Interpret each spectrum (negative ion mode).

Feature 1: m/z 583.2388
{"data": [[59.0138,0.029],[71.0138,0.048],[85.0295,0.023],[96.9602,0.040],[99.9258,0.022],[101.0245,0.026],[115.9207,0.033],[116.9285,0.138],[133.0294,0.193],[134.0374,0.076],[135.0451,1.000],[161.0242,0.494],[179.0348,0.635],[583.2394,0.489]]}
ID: Best ion formula, uncertain: C28H39O13-. Estimated probability 0.70.
Annotated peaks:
- 583.2394 = C28H39O13- precursor
- 179.0348 = C9H7O4-
- 161.0242 = C9H5O3-
- 135.0451 = C8H7O2-
- 133.0294 = C8H5O2-
- 71.0138 = C3H3O2-

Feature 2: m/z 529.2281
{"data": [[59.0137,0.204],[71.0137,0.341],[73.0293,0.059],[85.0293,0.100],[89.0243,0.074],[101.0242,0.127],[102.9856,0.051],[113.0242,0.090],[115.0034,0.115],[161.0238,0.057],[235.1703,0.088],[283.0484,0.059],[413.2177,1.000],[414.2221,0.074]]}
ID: Ion formula C25H37O12-; adduct and structure open. Estimated probability 0.97.
Annotated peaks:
- 413.2177 = C21H33O8- (loss of C4H4O4)
- 235.1703 = C15H23O2-
- 161.0238 = C9H5O3-
- 115.0034 = C4H3O4-
- 113.0242 = C5H5O3-
- 101.0242 = C4H5O3-
- 89.0243 = C3H5O3-
- 85.0293 = C4H5O2-
- 73.0293 = C3H5O2-
- 71.0137 = C3H3O2-
- 59.0137 = C2H3O2-

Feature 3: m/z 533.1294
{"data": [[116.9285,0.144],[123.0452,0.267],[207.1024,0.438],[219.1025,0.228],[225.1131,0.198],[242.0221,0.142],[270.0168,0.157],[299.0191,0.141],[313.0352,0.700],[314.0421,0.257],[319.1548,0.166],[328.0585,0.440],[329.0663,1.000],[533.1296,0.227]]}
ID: Ion C25H25O13-, likely [M-H]- of C25H26O13; structure open. Likely class: Flavonoids. Estimated probability 0.94.
Annotated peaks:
- 533.1296 = C25H25O13- precursor
- 329.0663 = C17H13O7-
- 328.0585 = C17H12O7-•
- 314.0421 = C16H10O7-•
- 313.0352 = C16H9O7-
- 225.1131 = C12H17O4-
- 219.1025 = C13H15O3-
- 207.1024 = C12H15O3-
- 123.0452 = C7H7O2-

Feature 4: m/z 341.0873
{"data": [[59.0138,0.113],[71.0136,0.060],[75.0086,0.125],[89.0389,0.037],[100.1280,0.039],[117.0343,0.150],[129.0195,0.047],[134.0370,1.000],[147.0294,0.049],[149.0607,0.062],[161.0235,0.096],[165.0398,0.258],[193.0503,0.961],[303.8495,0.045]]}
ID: Ion C15H17O9-, likely [M-H]- of C15H18O9; structure open. Estimated probability 0.98.
Annotated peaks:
- 193.0503 = C10H9O4- (loss of C5H8O5)
- 165.0398 = C5H9O6- (loss of C10H8O3)
- 161.0235 = C9H5O3- (loss of C6H12O6)
- 149.0607 = C9H9O2- (loss of C6H8O7)
- 147.0294 = C5H7O5- (loss of C10H10O4)
- 134.0370 = C8H6O2-•
- 129.0195 = C5H5O4-
- 117.0343 = C8H5O-
- 75.0086 = C2H3O3-
- 71.0136 = C3H3O2-
- 59.0138 = C2H3O2-

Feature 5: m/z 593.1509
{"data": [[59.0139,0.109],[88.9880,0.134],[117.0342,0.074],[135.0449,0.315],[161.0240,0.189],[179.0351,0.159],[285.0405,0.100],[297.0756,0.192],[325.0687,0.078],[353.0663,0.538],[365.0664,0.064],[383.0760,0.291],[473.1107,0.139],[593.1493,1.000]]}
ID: [M-H]- of C27H30O15: Vicenin 2, O=c1cc(-c2ccc(O)cc2)oc2c(C3OC(CO)C(O)C(O)C3O)c(O)c(C3OC(CO)C(O)C(O)C3O)c(O)c12, or an isomer much like it. Estimated probability 0.93.
Annotated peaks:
- 593.1493 = C27H29O15- precursor
- 383.0760 = C20H15O8-
- 365.0664 = C20H13O7-
- 353.0663 = C19H13O7-
- 297.0756 = C17H13O5-
- 285.0405 = C15H9O6-
- 179.0351 = C9H7O4-
- 161.0240 = C9H5O3-
- 135.0449 = C8H7O2-
- 117.0342 = C8H5O-
- 88.9880 = C2HO4-
- 59.0139 = C2H3O2-
Candidates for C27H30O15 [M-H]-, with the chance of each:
- Vicenin 2, O=c1cc(-c2ccc(O)cc2)oc2c(C3OC(CO)C(O)C(O)C3O)c(O)c(C3OC(CO)C(O)C(O)C3O)c(O)c12: 0.46
- O=c1c(-c2ccc(O)cc2)coc2c(C3OC(CO)C(O)C(O)C3O)c(O)c(C3OC(CO)C(O)C(O)C3O)c(O)c12: 0.23
- O=c1c(C2OC(CO)C(O)C(O)C2O)c(-c2ccc(O)cc2)oc2c(C3OC(CO)C(O)C(O)C3O)c(O)cc(O)c12: 0.07
- other: 0.24

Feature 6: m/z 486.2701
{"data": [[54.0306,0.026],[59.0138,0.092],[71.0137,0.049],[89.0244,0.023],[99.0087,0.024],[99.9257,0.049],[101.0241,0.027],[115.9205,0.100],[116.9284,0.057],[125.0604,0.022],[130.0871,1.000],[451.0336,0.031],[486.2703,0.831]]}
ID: Ion C24H40NO9-, likely [M-H]- of C24H41NO9; structure open. Likely class: Carboxylic acids and derivatives. Estimated probability 0.97.
Annotated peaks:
- 486.2703 = C24H40NO9- precursor
- 130.0871 = C6H12NO2-
- 71.0137 = C3H3O2-
- 59.0138 = C2H3O2-

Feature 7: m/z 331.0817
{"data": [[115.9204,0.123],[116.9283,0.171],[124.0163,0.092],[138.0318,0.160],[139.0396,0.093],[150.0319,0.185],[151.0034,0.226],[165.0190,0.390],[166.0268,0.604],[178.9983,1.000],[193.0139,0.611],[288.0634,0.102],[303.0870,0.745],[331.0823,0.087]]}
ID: Ion C17H15O7-, likely [M-H]- of C17H16O7; structure open. Estimated probability 0.98.
Annotated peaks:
- 331.0823 = C17H15O7- precursor
- 303.0870 = C16H15O6- (loss of CO)
- 288.0634 = C15H12O6-•
- 193.0139 = C9H5O5- (loss of C8H10O2)
- 166.0268 = C8H6O4-•
- 165.0190 = C8H5O4- (loss of C9H10O3)
- 150.0319 = C8H6O3-•
- 139.0396 = C7H7O3- (loss of C10H8O4)
- 138.0318 = C7H6O3-•

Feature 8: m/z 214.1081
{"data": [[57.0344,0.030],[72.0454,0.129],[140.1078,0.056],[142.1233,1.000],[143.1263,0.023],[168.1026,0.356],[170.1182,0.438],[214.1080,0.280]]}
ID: Ion formula C10H16NO4-; adduct and structure open. Estimated probability 0.99.
Annotated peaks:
- 214.1080 = C10H16NO4- precursor
- 170.1182 = C9H16NO2- (loss of CO2)
- 168.1026 = C9H14NO2- (loss of CH2O2)
- 142.1233 = C8H16NO- (loss of C2O3)
- 140.1078 = C8H14NO- (loss of C2H2O3)
- 72.0454 = C3H6NO- (loss of C7H10O3)

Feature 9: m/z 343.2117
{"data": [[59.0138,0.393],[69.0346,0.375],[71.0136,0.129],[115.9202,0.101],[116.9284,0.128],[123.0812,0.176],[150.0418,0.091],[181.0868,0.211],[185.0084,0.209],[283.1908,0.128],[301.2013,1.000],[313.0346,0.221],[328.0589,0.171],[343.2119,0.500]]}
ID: Best ion formula, uncertain: C18H31O6-. Estimated probability 0.61.
Annotated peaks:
- 343.2119 = C18H31O6- precursor
- 301.2013 = C16H29O5- (loss of C2H2O)
- 283.1908 = C16H27O4- (loss of C2H4O2)
- 181.0868 = C10H13O3- (loss of C8H18O3)
- 123.0812 = C8H11O-
- 71.0136 = C3H3O2-
- 69.0346 = C4H5O-
- 59.0138 = C2H3O2-

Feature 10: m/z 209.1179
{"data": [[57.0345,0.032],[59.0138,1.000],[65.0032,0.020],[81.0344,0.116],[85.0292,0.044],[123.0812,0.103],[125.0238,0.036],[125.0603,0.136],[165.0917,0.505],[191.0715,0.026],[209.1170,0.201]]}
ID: Ion formula C12H17O3-; adduct and structure open. Likely class: Fatty Acyls. Estimated probability 1.00.
Annotated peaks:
- 209.1170 = C12H17O3- precursor
- 165.0917 = C10H13O2- (loss of C2H4O)
- 125.0603 = C7H9O2- (loss of C5H8O)
- 123.0812 = C8H11O- (loss of C4H6O2)
- 85.0292 = C4H5O2- (loss of C8H12O)
- 81.0344 = C5H5O- (loss of C7H12O2)
- 59.0138 = C2H3O2- (loss of C10H14O)

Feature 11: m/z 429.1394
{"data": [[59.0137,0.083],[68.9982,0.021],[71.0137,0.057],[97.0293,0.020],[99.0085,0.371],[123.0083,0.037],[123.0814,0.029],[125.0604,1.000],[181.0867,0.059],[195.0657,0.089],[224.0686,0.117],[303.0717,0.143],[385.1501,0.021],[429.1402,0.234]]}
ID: Ion formula C19H25O11-; adduct and structure open. Estimated probability 0.91.
Annotated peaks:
- 429.1402 = C19H25O11- precursor
- 303.0717 = C12H15O9- (loss of C7H10O2)
- 224.0686 = C11H12O5-•
- 195.0657 = C10H11O4-
- 181.0867 = C10H13O3-
- 125.0604 = C7H9O2-
- 99.0085 = C4H3O3-
- 71.0137 = C3H3O2-
- 59.0137 = C2H3O2-

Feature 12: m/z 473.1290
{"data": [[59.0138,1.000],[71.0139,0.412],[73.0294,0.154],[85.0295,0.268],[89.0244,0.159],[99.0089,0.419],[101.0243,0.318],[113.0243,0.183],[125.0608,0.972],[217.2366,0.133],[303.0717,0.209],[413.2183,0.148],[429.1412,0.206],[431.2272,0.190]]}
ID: Best ion formula, uncertain: C20H25O13-. Estimated probability 0.83.
Annotated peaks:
- 303.0717 = C12H15O9- (loss of C8H10O4)
- 125.0608 = C7H9O2-
- 113.0243 = C5H5O3-
- 101.0243 = C4H5O3-
- 99.0089 = C4H3O3-
- 89.0244 = C3H5O3-
- 85.0295 = C4H5O2-
- 73.0294 = C3H5O2-
- 71.0139 = C3H3O2-
- 59.0138 = C2H3O2-

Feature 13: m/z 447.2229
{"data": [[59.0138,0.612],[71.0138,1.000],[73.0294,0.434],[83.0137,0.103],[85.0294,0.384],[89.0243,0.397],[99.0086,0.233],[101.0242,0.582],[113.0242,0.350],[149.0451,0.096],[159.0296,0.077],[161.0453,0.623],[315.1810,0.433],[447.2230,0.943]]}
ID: Ion formula C21H35O10-; adduct and structure open. Likely class: Prenol lipids. Estimated probability 1.00.
Annotated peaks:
- 447.2230 = C21H35O10- precursor
- 315.1810 = C16H27O6- (loss of C5H8O4)
- 161.0453 = C6H9O5-
- 159.0296 = C6H7O5-
- 149.0451 = C5H9O5-
- 113.0242 = C5H5O3-
- 101.0242 = C4H5O3-
- 99.0086 = C4H3O3-
- 89.0243 = C3H5O3-
- 85.0294 = C4H5O2-
- 83.0137 = C4H3O2-
- 73.0294 = C3H5O2-
- 71.0138 = C3H3O2-
- 59.0138 = C2H3O2-

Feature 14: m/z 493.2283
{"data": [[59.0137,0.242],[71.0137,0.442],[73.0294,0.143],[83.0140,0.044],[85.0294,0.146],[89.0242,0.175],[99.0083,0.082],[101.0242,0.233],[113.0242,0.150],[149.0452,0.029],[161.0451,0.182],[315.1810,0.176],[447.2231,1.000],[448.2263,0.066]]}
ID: Ion formula C22H37O12-; adduct and structure open. Likely class: Prenol lipids. Estimated probability 1.00.
Annotated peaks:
- 447.2231 = C21H35O10- (loss of CH2O2)
- 315.1810 = C16H27O6- (loss of C6H10O6)
- 161.0451 = C6H9O5-
- 113.0242 = C5H5O3-
- 101.0242 = C4H5O3-
- 99.0083 = C4H3O3-
- 89.0242 = C3H5O3-
- 85.0294 = C4H5O2-
- 83.0140 = C4H3O2-
- 73.0294 = C3H5O2-
- 71.0137 = C3H3O2-
- 59.0137 = C2H3O2-

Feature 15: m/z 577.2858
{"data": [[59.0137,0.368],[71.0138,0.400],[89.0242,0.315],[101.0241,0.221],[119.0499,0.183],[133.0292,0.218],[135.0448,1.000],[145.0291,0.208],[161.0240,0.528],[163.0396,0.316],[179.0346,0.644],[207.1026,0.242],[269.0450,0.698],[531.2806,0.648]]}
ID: Ion formula C27H45O13-; adduct and structure open. Estimated probability 0.99.
Annotated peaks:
- 531.2806 = C26H43O11- (loss of CH2O2)
- 269.0450 = C15H9O5-
- 207.1026 = C12H15O3-
- 179.0346 = C9H7O4-
- 163.0396 = C9H7O3-
- 161.0240 = C9H5O3-
- 145.0291 = C9H5O2-
- 135.0448 = C8H7O2-
- 133.0292 = C8H5O2-
- 119.0499 = C8H7O-
- 101.0241 = C4H5O3-
- 89.0242 = C3H5O3-
- 71.0138 = C3H3O2-
- 59.0137 = C2H3O2-

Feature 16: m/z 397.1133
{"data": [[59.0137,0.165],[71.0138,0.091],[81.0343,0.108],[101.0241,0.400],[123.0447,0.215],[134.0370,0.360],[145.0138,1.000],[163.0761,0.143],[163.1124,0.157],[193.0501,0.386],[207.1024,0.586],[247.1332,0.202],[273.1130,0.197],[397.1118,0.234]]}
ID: Ion C18H21O10-, likely [M-H]- of C18H22O10; structure open. Likely class: Cinnamic acids and derivatives. Estimated probability 0.78.
Annotated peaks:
- 397.1118 = C18H21O10- precursor
- 273.1130 = C16H17O4- (loss of C2H4O6)
- 247.1332 = C15H19O3- (loss of C3H2O7)
- 207.1024 = C12H15O3- (loss of C6H6O7)
- 193.0501 = C10H9O4-
- 163.1124 = C11H15O-
- 163.0761 = C10H11O2-
- 145.0138 = C5H5O5-
- 134.0370 = C8H6O2-•
- 123.0447 = C7H7O2-
- 101.0241 = C4H5O3-
- 81.0343 = C5H5O-
- 71.0138 = C3H3O2-
- 59.0137 = C2H3O2-
Candidates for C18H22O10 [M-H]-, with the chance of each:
- C=CC1C2=CCOC(=O)C2=COC1OC1OC(CO)C(O)C(OC(C)=O)C1O: 0.10
- COC(=O)C1OC(Oc2ccc(CO)cc2)C(OC(C)=O)C(OC(C)=O)C1O: 0.04
- other: 0.86

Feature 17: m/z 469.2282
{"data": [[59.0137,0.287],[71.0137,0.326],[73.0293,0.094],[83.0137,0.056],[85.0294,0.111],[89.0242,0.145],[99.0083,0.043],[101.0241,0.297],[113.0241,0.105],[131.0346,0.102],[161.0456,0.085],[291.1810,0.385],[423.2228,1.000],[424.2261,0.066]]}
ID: Neutral formula C19H36O10 ([M+HCOO]-); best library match 2-octoxy-6-[[(2S,3R,4S,5R)-3,4,5-trihydroxyoxan-2-yl]oxymethyl]oxane-3,4,5-triol, SMILES CCCCCCCCOC1OC(COC2OCC(O)C(O)C2O)C(O)C(O)C1O. Isomers are not excluded. Compound class: Lipids and lipid-like molecules / Fatty Acyls.
Annotated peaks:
- 423.2228 = C19H35O10- (loss of CH2O2)
- 291.1810 = C14H27O6- (loss of C6H10O6)
- 161.0456 = C6H9O5-
- 131.0346 = C5H7O4-
- 113.0241 = C5H5O3-
- 101.0241 = C4H5O3-
- 99.0083 = C4H3O3-
- 89.0242 = C3H5O3-
- 85.0294 = C4H5O2-
- 83.0137 = C4H3O2-
- 73.0293 = C3H5O2-
- 71.0137 = C3H3O2-
- 59.0137 = C2H3O2-

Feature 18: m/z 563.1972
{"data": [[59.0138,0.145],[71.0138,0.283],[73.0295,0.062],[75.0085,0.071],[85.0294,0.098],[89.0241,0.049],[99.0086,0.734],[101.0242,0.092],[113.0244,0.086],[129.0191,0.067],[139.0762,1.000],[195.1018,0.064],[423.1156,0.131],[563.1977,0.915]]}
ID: Best ion formula, uncertain: C24H35O15-. Estimated probability 0.79.
Annotated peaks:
- 563.1977 = C24H35O15- precursor
- 195.1018 = C11H15O3-
- 139.0762 = C8H11O2-
- 129.0191 = C5H5O4-
- 113.0244 = C5H5O3-
- 101.0242 = C4H5O3-
- 99.0086 = C4H3O3-
- 89.0241 = C3H5O3-
- 85.0294 = C4H5O2-
- 75.0085 = C2H3O3-
- 73.0295 = C3H5O2-
- 71.0138 = C3H3O2-
- 59.0138 = C2H3O2-

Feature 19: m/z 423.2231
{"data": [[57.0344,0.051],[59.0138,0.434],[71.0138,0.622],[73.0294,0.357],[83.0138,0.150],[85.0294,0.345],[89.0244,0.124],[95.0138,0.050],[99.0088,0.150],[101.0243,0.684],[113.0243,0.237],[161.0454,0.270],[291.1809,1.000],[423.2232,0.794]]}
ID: Ion formula C19H35O10-; adduct and structure open. Likely class: Fatty Acyls. Estimated probability 1.00. Co-elutes with scan 17, which gives this ion as a fragment: possibly formed in the source.
Annotated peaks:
- 423.2232 = C19H35O10- precursor
- 291.1809 = C14H27O6- (loss of C5H8O4)
- 161.0454 = C6H9O5-
- 113.0243 = C5H5O3-
- 101.0243 = C4H5O3-
- 99.0088 = C4H3O3-
- 95.0138 = C5H3O2-
- 89.0244 = C3H5O3-
- 85.0294 = C4H5O2-
- 83.0138 = C4H3O2-
- 73.0294 = C3H5O2-
- 71.0138 = C3H3O2-
- 59.0138 = C2H3O2-
- 57.0344 = C3H5O-

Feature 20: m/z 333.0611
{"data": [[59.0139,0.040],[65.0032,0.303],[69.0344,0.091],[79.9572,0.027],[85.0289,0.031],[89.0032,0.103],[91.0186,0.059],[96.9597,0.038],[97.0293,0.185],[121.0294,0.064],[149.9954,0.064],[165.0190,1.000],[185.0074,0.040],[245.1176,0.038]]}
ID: Ion C16H13O8-, likely [M-H]- of C16H14O8; structure open. Estimated probability 0.72.
Annotated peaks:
- 165.0190 = C8H5O4- (loss of C8H8O4)
- 121.0294 = C7H5O2-
- 97.0293 = C5H5O2-
- 69.0344 = C4H5O-
- 65.0032 = C4HO-

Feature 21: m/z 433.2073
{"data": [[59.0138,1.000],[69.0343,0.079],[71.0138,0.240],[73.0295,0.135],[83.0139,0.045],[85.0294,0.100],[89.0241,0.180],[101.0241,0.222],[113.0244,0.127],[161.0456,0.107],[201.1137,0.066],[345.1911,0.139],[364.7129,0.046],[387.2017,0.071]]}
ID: Ion formula C20H33O10-; adduct and structure open. Estimated probability 1.00.
Annotated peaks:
- 387.2017 = C19H31O8- (loss of CH2O2)
- 345.1911 = C17H29O7- (loss of C3H4O3)
- 201.1137 = C10H17O4-
- 161.0456 = C6H9O5-
- 113.0244 = C5H5O3-
- 101.0241 = C4H5O3-
- 89.0241 = C3H5O3-
- 85.0294 = C4H5O2-
- 83.0139 = C4H3O2-
- 73.0295 = C3H5O2-
- 71.0138 = C3H3O2-
- 69.0343 = C4H5O-
- 59.0138 = C2H3O2-

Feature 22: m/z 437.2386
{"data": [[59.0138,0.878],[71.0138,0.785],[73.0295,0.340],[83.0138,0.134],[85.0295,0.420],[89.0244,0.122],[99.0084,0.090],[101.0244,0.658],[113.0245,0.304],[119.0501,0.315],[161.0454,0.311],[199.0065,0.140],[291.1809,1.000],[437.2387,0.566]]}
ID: Ion formula C20H37O10-; adduct and structure open. Likely class: Fatty Acyls. Estimated probability 1.00.
Annotated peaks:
- 437.2387 = C20H37O10- precursor
- 291.1809 = C14H27O6- (loss of C6H10O4)
- 161.0454 = C6H9O5-
- 119.0501 = C8H7O-
- 113.0245 = C5H5O3-
- 101.0244 = C4H5O3-
- 99.0084 = C4H3O3-
- 89.0244 = C3H5O3-
- 85.0295 = C4H5O2-
- 83.0138 = C4H3O2-
- 73.0295 = C3H5O2-
- 71.0138 = C3H3O2-
- 59.0138 = C2H3O2-

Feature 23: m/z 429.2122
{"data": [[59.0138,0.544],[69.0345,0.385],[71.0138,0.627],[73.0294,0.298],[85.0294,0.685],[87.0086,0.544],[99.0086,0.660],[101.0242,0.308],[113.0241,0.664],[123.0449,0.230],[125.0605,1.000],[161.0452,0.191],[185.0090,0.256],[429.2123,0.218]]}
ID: Ion formula C21H33O9-; adduct and structure open. Likely class: Prenol lipids. Estimated probability 1.00.
Annotated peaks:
- 429.2123 = C21H33O9- precursor
- 185.0090 = C7H5O6-
- 161.0452 = C6H9O5-
- 125.0605 = C7H9O2-
- 123.0449 = C7H7O2-
- 113.0241 = C5H5O3-
- 101.0242 = C4H5O3-
- 99.0086 = C4H3O3-
- 87.0086 = C3H3O3-
- 85.0294 = C4H5O2-
- 73.0294 = C3H5O2-
- 71.0138 = C3H3O2-
- 69.0345 = C4H5O-
- 59.0138 = C2H3O2-

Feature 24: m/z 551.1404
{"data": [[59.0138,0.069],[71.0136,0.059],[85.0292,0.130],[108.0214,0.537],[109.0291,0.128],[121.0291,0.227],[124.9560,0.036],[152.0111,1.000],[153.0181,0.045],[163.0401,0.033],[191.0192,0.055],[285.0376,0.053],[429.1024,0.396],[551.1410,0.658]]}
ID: Ion formula C25H27O14-; adduct and structure open. Estimated probability 1.00.
Annotated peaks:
- 551.1410 = C25H27O14- precursor
- 429.1024 = C18H21O12- (loss of C7H6O2)
- 191.0192 = C6H7O7-
- 153.0181 = C7H5O4-
- 152.0111 = C7H4O4-•
- 121.0291 = C7H5O2-
- 109.0291 = C6H5O2-
- 108.0214 = C6H4O2-•
- 85.0292 = C4H5O2-
- 71.0136 = C3H3O2-
- 59.0138 = C2H3O2-

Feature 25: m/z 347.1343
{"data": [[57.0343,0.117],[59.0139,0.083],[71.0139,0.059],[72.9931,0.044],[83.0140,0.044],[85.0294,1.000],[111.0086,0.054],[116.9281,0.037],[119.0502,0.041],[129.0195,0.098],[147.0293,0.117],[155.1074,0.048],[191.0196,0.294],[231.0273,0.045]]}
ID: Ion C15H23O9-, likely [M-H]- of C15H24O9; structure open. Estimated probability 0.95.
Annotated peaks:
- 191.0196 = C6H7O7- (loss of C9H16O2)
- 155.1074 = C9H15O2- (loss of C6H8O7)
- 147.0293 = C5H7O5-
- 129.0195 = C5H5O4-
- 119.0502 = C8H7O-
- 111.0086 = C5H3O3-
- 85.0294 = C4H5O2-
- 83.0140 = C4H3O2-
- 72.9931 = C2HO3-
- 71.0139 = C3H3O2-
- 59.0139 = C2H3O2-
- 57.0343 = C3H5O-

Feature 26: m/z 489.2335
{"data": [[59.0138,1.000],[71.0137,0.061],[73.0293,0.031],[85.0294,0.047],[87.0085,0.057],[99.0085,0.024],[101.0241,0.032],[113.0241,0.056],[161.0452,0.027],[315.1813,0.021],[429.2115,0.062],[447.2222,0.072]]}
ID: Ion formula C23H37O11-; adduct and structure open. Estimated probability 0.92.
Annotated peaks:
- 447.2222 = C21H35O10- (loss of C2H2O)
- 429.2115 = C21H33O9- (loss of C2H4O2)
- 113.0241 = C5H5O3-
- 87.0085 = C3H3O3-
- 85.0294 = C4H5O2-
- 71.0137 = C3H3O2-
- 59.0138 = C2H3O2-

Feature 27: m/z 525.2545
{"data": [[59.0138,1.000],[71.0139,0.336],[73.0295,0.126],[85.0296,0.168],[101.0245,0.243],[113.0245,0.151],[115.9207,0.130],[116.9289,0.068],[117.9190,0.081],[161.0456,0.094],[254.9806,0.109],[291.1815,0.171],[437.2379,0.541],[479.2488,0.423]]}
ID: Ion formula C23H41O13-; adduct and structure open. Estimated probability 1.00.
Annotated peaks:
- 479.2488 = C22H39O11- (loss of CH2O2)
- 437.2379 = C20H37O10- (loss of C3H4O3)
- 291.1815 = C14H27O6-
- 161.0456 = C6H9O5-
- 113.0245 = C5H5O3-
- 101.0245 = C4H5O3-
- 85.0296 = C4H5O2-
- 73.0295 = C3H5O2-
- 71.0139 = C3H3O2-
- 59.0138 = C2H3O2-

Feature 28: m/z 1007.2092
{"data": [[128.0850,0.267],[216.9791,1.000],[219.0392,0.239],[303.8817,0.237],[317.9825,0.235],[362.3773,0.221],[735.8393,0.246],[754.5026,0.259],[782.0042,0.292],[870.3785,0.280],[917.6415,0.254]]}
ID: Unassigned.

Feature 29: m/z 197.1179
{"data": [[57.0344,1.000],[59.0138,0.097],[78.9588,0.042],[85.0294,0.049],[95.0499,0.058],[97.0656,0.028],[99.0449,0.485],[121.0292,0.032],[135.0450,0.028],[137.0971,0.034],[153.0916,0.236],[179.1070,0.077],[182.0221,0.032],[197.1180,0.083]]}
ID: Ion C11H17O3-, likely [M-H]- of C11H18O3; structure open. Estimated probability 0.97.
Annotated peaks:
- 197.1180 = C11H17O3- precursor
- 179.1070 = C11H15O2- (loss of H2O)
- 153.0916 = C9H13O2- (loss of C2H4O)
- 99.0449 = C5H7O2- (loss of C6H10O)
- 95.0499 = C6H7O- (loss of C5H10O2)
- 85.0294 = C4H5O2- (loss of C7H12O)
- 59.0138 = C2H3O2- (loss of C9H14O)
- 57.0344 = C3H5O- (loss of C8H12O2)
Candidates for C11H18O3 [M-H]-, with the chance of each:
- 1-(1-hydroxycyclohexyl)pentane-2,4-dione, CC(=O)CC(=O)CC1(O)CCCCC1: 0.08
- CCCCCC(=O)CC(=O)CC(C)=O (in silico): 0.04
- other: 0.88

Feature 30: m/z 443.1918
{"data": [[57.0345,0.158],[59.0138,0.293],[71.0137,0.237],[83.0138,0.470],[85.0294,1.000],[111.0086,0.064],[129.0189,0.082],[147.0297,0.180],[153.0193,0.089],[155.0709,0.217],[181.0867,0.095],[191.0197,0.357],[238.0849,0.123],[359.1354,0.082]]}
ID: Ion C21H31O10-, likely [M-H]- of C21H32O10; structure open. Estimated probability 0.80.
Annotated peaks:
- 238.0849 = C12H14O5-•
- 191.0197 = C6H7O7-
- 181.0867 = C10H13O3-
- 155.0709 = C8H11O3-
- 153.0193 = C7H5O4-
- 147.0297 = C5H7O5-
- 129.0189 = C5H5O4-
- 111.0086 = C5H3O3-
- 85.0294 = C4H5O2-
- 83.0138 = C4H3O2-
- 71.0137 = C3H3O2-
- 59.0138 = C2H3O2-
- 57.0345 = C3H5O-

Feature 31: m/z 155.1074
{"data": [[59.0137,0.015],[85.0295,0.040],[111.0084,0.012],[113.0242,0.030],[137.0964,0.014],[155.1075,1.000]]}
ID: Ion C9H15O2-, likely [M-H]- of C9H16O2; structure open. Estimated probability 0.99.
Annotated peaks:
- 155.1075 = C9H15O2- precursor
- 137.0964 = C9H13O- (loss of H2O)
- 85.0295 = C4H5O2- (loss of C5H10)
- 59.0137 = C2H3O2- (loss of C7H12)

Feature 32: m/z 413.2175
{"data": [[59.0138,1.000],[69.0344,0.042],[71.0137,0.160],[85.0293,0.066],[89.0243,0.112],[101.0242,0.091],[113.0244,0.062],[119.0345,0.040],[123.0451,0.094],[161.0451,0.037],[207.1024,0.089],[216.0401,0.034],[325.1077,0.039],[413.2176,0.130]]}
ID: Ion formula C21H33O8-; adduct and structure open. Estimated probability 1.00.
Annotated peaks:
- 413.2176 = C21H33O8- precursor
- 207.1024 = C12H15O3-
- 123.0451 = C7H7O2-
- 113.0244 = C5H5O3-
- 101.0242 = C4H5O3-
- 89.0243 = C3H5O3-
- 85.0293 = C4H5O2-
- 71.0137 = C3H3O2-
- 69.0344 = C4H5O-
- 59.0138 = C2H3O2-

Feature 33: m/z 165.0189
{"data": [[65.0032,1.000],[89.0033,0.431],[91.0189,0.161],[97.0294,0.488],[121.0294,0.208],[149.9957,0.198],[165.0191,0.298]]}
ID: Ion formula C8H5O4-; adduct and structure open. Estimated probability 0.99.
Annotated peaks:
- 165.0191 = C8H5O4- precursor
- 121.0294 = C7H5O2- (loss of CO2)
- 65.0032 = C4HO- (loss of C4H4O3)
